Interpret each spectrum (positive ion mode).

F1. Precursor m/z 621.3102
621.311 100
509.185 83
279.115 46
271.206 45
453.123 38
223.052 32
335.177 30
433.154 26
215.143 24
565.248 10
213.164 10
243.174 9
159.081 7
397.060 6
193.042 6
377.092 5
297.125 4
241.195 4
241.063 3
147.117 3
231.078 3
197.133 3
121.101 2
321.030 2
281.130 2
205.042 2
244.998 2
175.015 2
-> Likely formula C33H50O7P2 ([M+H]+, ion C33H51O7P2+). Class: Benzene and substituted derivatives. (p = 0.96). Retention time: 12.3 min.
Chance of each structure for C33H50O7P2 [M+H]+: CC(C)(C)c1ccc(OP2OCC3(CO2)COP(=O)(Oc2ccc(C(C)(C)C)cc2C(C)(C)C)OC3)c(C(C)(C)C)c1: 30% | CC(C)(C)c1ccc(OP2(=O)OCC3(CO2)COP(=O)(c2ccc(C(C)(C)C)cc2C(C)(C)C)OC3)c(C(C)(C)C)c1 (in silico): 4% | something else: 66%
Peak formulas, by exact mass: 621.311: precursor | 565.248: C29H43O7P2+ (C4H8 lost) | 509.185: C25H35O7P2+ | 453.123: C21H27O7P2+ | 433.154: C19H31O7P2+ | 397.060: C17H19O7P2+ | 377.092: C15H23O7P2+ | 335.177: C19H28O3P+ | 297.125: C15H22O4P+ | 279.115: C15H20O3P+ | 271.206: C19H27O+ | 243.174: C17H23O+ | 241.195: C18H25+ | 241.063: C11H14O4P+ | 223.052: C11H12O3P+ | 215.143: C15H19O+ | 213.164: C16H21+ | 159.081: C11H11O+ | 147.117: C11H15+

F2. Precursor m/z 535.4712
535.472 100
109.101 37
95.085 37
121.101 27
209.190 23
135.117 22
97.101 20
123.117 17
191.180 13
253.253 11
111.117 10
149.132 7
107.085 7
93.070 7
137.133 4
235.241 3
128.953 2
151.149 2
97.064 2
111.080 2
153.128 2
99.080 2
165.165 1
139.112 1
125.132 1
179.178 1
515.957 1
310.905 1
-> Composition C34H63O4+; not identified further. Class: Glycerolipids. (p = 0.95). Retention time: 14.0 min.
Peak formulas, by exact mass: 535.472: precursor | 253.253: C17H33O+ | 235.241: C17H31+ | 209.190: C14H25O+ | 191.180: C14H23+ | 153.128: C10H17O+ | 151.149: C11H19+ | 149.132: C11H17+ | 137.133: C10H17+ | 135.117: C10H15+ | 123.117: C9H15+ | 121.101: C9H13+ | 111.117: C8H15+ | 111.080: C7H11O+ | 109.101: C8H13+ | 107.085: C8H11+ | 99.080: C6H11O+ | 97.101: C7H13+ | 97.064: C6H9O+ | 95.085: C7H11+ | 93.070: C7H9+

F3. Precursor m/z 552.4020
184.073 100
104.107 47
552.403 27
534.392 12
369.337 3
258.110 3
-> LPC 20:0, C28H58NO7P, [M+H]+; lysophosphatidylcholine by its class-specific fragments. Retention time: 11.1 min.
Peak formulas, by exact mass: 552.403: precursor | 534.392: C28H57NO6P+ (H2O lost) | 184.073: C5H15NO4P+ | 104.107: C5H14NO+

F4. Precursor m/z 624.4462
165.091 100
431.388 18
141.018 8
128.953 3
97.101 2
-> Likely formula C35H58O8 ([M+NH4]+, ion C35H62NO8+). Class: Prenol lipids. (p = 0.99). Retention time: 9.9 min.
Chance of each structure for C35H58O8 [M+NH4]+: Cc1c(C)c2c(c(C)c1OC1OC(C(=O)O)C(O)C(O)C1O)CCC(C)(CCCC(C)CCCC(C)CCCC(C)C)O2 (in silico): 21% | something else: 79%
Peak formulas, by exact mass: 431.388: C29H51O2+ | 165.091: C10H13O2+ | 141.018: C6H5O4+

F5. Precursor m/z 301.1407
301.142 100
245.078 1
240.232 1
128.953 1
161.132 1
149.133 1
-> Composition C16H22NaO4+; not identified further. (p = 0.93). Retention time: 12.1 min.
Chance of each structure for C16H22O4 [M+Na]+: ditert-butyl benzene-1,4-dicarboxylate, CC(C)(C)OC(=O)c1ccc(C(=O)OC(C)(C)C)cc1: 11% | ditert-butyl benzene-1,3-dicarboxylate, CC(C)(C)OC(=O)c1cccc(C(=O)OC(C)(C)C)c1: 6% | something else: 83%
Peak formulas, by exact mass: 301.142: precursor | 245.078: C12H14NaO4+ (C4H8 lost) | 161.132: C12H17+ | 149.133: C11H17+

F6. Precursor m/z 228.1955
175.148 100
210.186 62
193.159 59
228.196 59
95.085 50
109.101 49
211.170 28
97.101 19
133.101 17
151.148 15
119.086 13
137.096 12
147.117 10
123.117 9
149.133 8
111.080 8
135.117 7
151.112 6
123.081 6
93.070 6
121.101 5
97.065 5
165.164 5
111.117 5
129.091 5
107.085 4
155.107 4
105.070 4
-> Composition C13H26NO2+; not identified further. Class: Fatty Acyls. (p = 1.00). Retention time: 9.8 min.
Peak formulas, by exact mass: 228.196: precursor | 211.170: C13H23O2+ (NH3 lost) | 210.186: C13H24NO+ (H2O lost) | 193.159: C13H21O+ (H2O + NH3 lost) | 175.148: C13H19+ (2 H2O + NH3 lost) | 165.164: C12H21+ (CH5NO2 lost) | 151.148: C11H19+ (C2H7NO2 lost) | 151.112: C10H15O+ (C3H11NO lost) | 149.133: C11H17+ (C2H9NO2 lost) | 147.117: C11H15+ (C2H11NO2 lost) | 135.117: C10H15+ (C3H11NO2 lost) | 133.101: C10H13+ (C3H13NO2 lost) | 129.091: C7H13O2+ (C6H13N lost) | 123.117: C9H15+ | 123.081: C8H11O+ | 121.101: C9H13+ | 119.086: C9H11+ | 111.117: C8H15+ | 111.080: C7H11O+ | 109.101: C8H13+ | 107.085: C8H11+ | 97.101: C7H13+ | 97.065: C6H9O+ | 95.085: C7H11+ | 93.070: C7H9+

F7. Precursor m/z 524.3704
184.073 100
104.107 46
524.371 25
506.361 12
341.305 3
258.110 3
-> Lipid: LPC 18:0 (C26H54NO7P, [M+H]+). Retention time: 9.5 min.
Peak formulas, by exact mass: 524.371: precursor | 506.361: C26H53NO6P+ (H2O lost) | 184.073: C5H15NO4P+ | 104.107: C5H14NO+

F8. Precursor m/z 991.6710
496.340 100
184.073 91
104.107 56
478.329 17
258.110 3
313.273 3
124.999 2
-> Composition C48H101N2O14P2+; not identified further. Class: Glycerophospholipids. (p = 0.99). Retention time: 7.7 min.
Peak formulas, by exact mass: 496.340: C24H51NO7P+ | 478.329: C24H49NO6P+ | 184.073: C5H15NO4P+ | 104.107: C5H14NO+

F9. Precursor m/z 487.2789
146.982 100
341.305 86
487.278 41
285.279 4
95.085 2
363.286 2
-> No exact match. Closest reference: LPA 18:0 ([M+Na]+ 461.2639), shifted by +26.0157 (+C2H2). 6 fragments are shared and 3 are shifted. So [M+Na]+ of C23H45O7P. Likely change: C2H2 more (two carbons and a double bond). The formula is firmer than the structure. Retention time: 8.9 min.
Peak formulas, by exact mass: 487.278: precursor | 363.286: C21H40NaO3+ | 341.305: C21H41O3+ | 285.279: C18H37O2+ | 146.982: C2H5NaO4P+ | 95.085: C7H11+

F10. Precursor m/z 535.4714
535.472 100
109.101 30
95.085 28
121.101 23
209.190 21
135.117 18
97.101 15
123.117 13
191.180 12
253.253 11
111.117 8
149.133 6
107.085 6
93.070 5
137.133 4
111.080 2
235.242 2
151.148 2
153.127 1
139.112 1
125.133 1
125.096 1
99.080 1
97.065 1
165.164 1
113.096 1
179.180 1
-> Composition C34H63O4+; not identified further. Class: Glycerolipids. (p = 0.95). Retention time: 13.8 min.
Peak formulas, by exact mass: 535.472: precursor | 253.253: C17H33O+ | 235.242: C17H31+ | 209.190: C14H25O+ | 191.180: C14H23+ | 153.127: C10H17O+ | 151.148: C11H19+ | 149.133: C11H17+ | 139.112: C9H15O+ | 137.133: C10H17+ | 135.117: C10H15+ | 125.133: C9H17+ | 123.117: C9H15+ | 121.101: C9H13+ | 111.117: C8H15+ | 111.080: C7H11O+ | 109.101: C8H13+ | 107.085: C8H11+ | 97.101: C7H13+ | 95.085: C7H11+ | 93.070: C7H9+

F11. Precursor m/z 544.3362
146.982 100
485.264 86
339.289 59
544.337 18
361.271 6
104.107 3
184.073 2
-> Likely formula C26H52NO7P ([M+Na]+, ion C26H52NNaO7P+). Class: Glycerophospholipids. (p = 0.99). Retention time: 7.5 min.
Peak formulas, by exact mass: 544.337: precursor | 485.264: C23H43NaO7P+ (C3H9N lost) | 361.271: C21H38NaO3+ | 339.289: C21H39O3+ | 146.982: C2H5NaO4P+

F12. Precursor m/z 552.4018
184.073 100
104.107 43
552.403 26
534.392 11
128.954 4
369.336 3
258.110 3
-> LPC 20:0, C28H58NO7P, [M+H]+; lysophosphatidylcholine by its class-specific fragments. Retention time: 11.3 min.
Peak formulas, by exact mass: 552.403: precursor | 534.392: C28H57NO6P+ (H2O lost) | 184.073: C5H15NO4P+ | 104.107: C5H14NO+

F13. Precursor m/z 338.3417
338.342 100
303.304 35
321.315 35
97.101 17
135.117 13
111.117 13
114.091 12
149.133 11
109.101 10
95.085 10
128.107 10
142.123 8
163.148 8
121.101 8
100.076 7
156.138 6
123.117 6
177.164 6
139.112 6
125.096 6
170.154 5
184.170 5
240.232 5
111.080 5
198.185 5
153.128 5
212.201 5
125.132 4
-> [M+H]+ of FA 22:1 amide, C22H43NO; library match, given at the level the spectrum supports. Compound class: fatty acid amide. Retention time: 14.2 min.
Peak formulas, by exact mass: 338.342: precursor | 321.315: C22H41O+ (NH3 lost) | 303.304: C22H39+ (H2O + NH3 lost) | 240.232: C15H30NO+ (C7H14 lost) | 212.201: C13H26NO+ | 198.185: C12H24NO+ | 184.170: C11H22NO+ | 177.164: C13H21+ | 170.154: C10H20NO+ | 163.148: C12H19+ | 156.138: C9H18NO+ | 153.128: C10H17O+ | 149.133: C11H17+ | 142.123: C8H16NO+ | 139.112: C9H15O+ | 135.117: C10H15+ | 128.107: C7H14NO+ | 125.132: C9H17+ | 123.117: C9H15+ | 121.101: C9H13+ | 114.091: C6H12NO+ | 111.117: C8H15+ | 109.101: C8H13+ | 97.101: C7H13+

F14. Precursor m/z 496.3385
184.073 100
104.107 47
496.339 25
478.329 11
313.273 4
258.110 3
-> Fragments are those of a lysophosphatidylcholine. Mass fits LPC 16:0, C24H50NO7P, as [M+H]+. Retention time: 7.7 min.
Peak formulas, by exact mass: 496.339: precursor | 478.329: C24H49NO6P+ (H2O lost) | 184.073: C5H15NO4P+ | 104.107: C5H14NO+

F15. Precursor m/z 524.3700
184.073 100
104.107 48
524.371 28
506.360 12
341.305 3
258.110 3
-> Lipid: LPC 18:0 (C26H54NO7P, [M+H]+). The spectrum gives chain length, not branching or attachment site. Retention time: 9.3 min.
Peak formulas, by exact mass: 524.371: precursor | 506.360: C26H53NO6P+ (H2O lost) | 184.073: C5H15NO4P+ | 104.107: C5H14NO+

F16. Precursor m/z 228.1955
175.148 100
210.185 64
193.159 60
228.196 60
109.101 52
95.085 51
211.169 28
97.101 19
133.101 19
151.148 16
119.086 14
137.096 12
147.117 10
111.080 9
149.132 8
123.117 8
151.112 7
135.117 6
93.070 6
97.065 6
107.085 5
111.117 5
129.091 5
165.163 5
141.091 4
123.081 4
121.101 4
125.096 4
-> Composition C13H26NO2+; not identified further. Class: Fatty Acyls. (p = 1.00). Retention time: 10.4 min.
Peak formulas, by exact mass: 228.196: precursor | 211.169: C13H23O2+ (NH3 lost) | 210.185: C13H24NO+ (H2O lost) | 193.159: C13H21O+ (H2O + NH3 lost) | 175.148: C13H19+ (2 H2O + NH3 lost) | 165.163: C12H21+ (CH5NO2 lost) | 151.148: C11H19+ (C2H7NO2 lost) | 151.112: C10H15O+ (C3H11NO lost) | 149.132: C11H17+ (C2H9NO2 lost) | 147.117: C11H15+ (C2H11NO2 lost) | 141.091: C8H13O2+ (C5H13N lost) | 135.117: C10H15+ (C3H11NO2 lost) | 133.101: C10H13+ (C3H13NO2 lost) | 129.091: C7H13O2+ (C6H13N lost) | 123.117: C9H15+ | 123.081: C8H11O+ | 119.086: C9H11+ | 111.117: C8H15+ | 111.080: C7H11O+ | 109.101: C8H13+ | 107.085: C8H11+ | 97.101: C7H13+ | 97.065: C6H9O+ | 95.085: C7H11+ | 93.070: C7H9+

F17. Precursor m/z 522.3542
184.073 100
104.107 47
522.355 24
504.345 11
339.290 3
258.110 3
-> Lipid: LPC 18:1 (C26H52NO7P, [M+H]+). Retention time: 7.9 min.
Peak formulas, by exact mass: 522.355: precursor | 504.345: C26H51NO6P+ (H2O lost) | 184.073: C5H15NO4P+ | 104.107: C5H14NO+

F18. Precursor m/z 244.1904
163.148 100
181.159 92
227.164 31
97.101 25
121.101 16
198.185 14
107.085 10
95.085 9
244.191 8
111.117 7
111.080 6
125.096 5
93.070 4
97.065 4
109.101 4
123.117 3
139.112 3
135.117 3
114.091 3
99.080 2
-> Composition C13H26NO3+; not identified further. (p = 1.00). Retention time: 10.4 min.
Peak formulas, by exact mass: 244.191: precursor | 227.164: C13H23O3+ (NH3 lost) | 198.185: C12H24NO+ (CH2O2 lost) | 181.159: C12H21O+ (CH5NO2 lost) | 163.148: C12H19+ (CH7NO3 lost) | 125.096: C8H13O+ | 121.101: C9H13+ | 111.117: C8H15+ | 111.080: C7H11O+ | 107.085: C8H11+ | 97.101: C7H13+ | 95.085: C7H11+

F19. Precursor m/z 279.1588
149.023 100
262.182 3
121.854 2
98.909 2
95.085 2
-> Likely formula C16H22O4 ([M+H]+, ion C16H23O4+). Class: Benzene and substituted derivatives. (p = 0.95). Retention time: 9.7 min.
Chance of each structure for C16H22O4 [M+H]+: Dibutyl phthalate, CCCCOC(=O)c1ccccc1C(=O)OCCCC: 30% | Diisobutyl phthalate, CC(C)COC(=O)c1ccccc1C(=O)OCC(C)C: 9% | Octyl hydrogen phthalate, CCCCCCCCOC(=O)c1ccccc1C(=O)O: 5% | something else: 56%
Peak formulas, by exact mass: 149.023: C8H5O3+

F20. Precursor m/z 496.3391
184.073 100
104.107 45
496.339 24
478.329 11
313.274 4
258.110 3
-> Lipid: LPC 16:0 (C24H50NO7P, [M+H]+). Retention time: 7.9 min.
Peak formulas, by exact mass: 496.339: precursor | 478.329: C24H49NO6P+ (H2O lost) | 184.073: C5H15NO4P+ | 104.107: C5H14NO+

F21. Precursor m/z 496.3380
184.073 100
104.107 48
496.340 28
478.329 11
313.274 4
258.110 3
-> Level 3: LPC 16:0 | C24H50NO7P | [M+H]+. Branching and the place of the chain on the backbone are not determined. Retention time: 7.6 min.
Peak formulas, by exact mass: 496.340: precursor | 478.329: C24H49NO6P+ (H2O lost) | 184.073: C5H15NO4P+ | 104.107: C5H14NO+

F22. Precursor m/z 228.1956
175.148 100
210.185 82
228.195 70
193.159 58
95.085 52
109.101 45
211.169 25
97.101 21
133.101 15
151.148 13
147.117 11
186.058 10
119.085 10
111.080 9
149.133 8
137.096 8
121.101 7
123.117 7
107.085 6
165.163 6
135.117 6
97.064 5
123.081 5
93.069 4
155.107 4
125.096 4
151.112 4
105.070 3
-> Composition C13H26NO2+; not identified further. Class: Fatty Acyls. (p = 1.00). Retention time: 10.1 min.
Peak formulas, by exact mass: 228.195: precursor | 211.169: C13H23O2+ (NH3 lost) | 210.185: C13H24NO+ (H2O lost) | 193.159: C13H21O+ (H2O + NH3 lost) | 175.148: C13H19+ (2 H2O + NH3 lost) | 165.163: C12H21+ (CH5NO2 lost) | 155.107: C9H15O2+ (C4H11N lost) | 151.148: C11H19+ (C2H7NO2 lost) | 149.133: C11H17+ (C2H9NO2 lost) | 147.117: C11H15+ (C2H11NO2 lost) | 135.117: C10H15+ (C3H11NO2 lost) | 133.101: C10H13+ (C3H13NO2 lost) | 125.096: C8H13O+ | 123.117: C9H15+ | 123.081: C8H11O+ | 121.101: C9H13+ | 119.085: C9H11+ | 111.080: C7H11O+ | 109.101: C8H13+ | 107.085: C8H11+ | 97.101: C7H13+ | 97.064: C6H9O+ | 95.085: C7H11+ | 93.069: C7H9+

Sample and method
Organism: Homo sapiens
Acquired on: LTQ Velos ETD
Method: LC-MS/MS lipidomics positive mode
Material: blood plasma
Clinical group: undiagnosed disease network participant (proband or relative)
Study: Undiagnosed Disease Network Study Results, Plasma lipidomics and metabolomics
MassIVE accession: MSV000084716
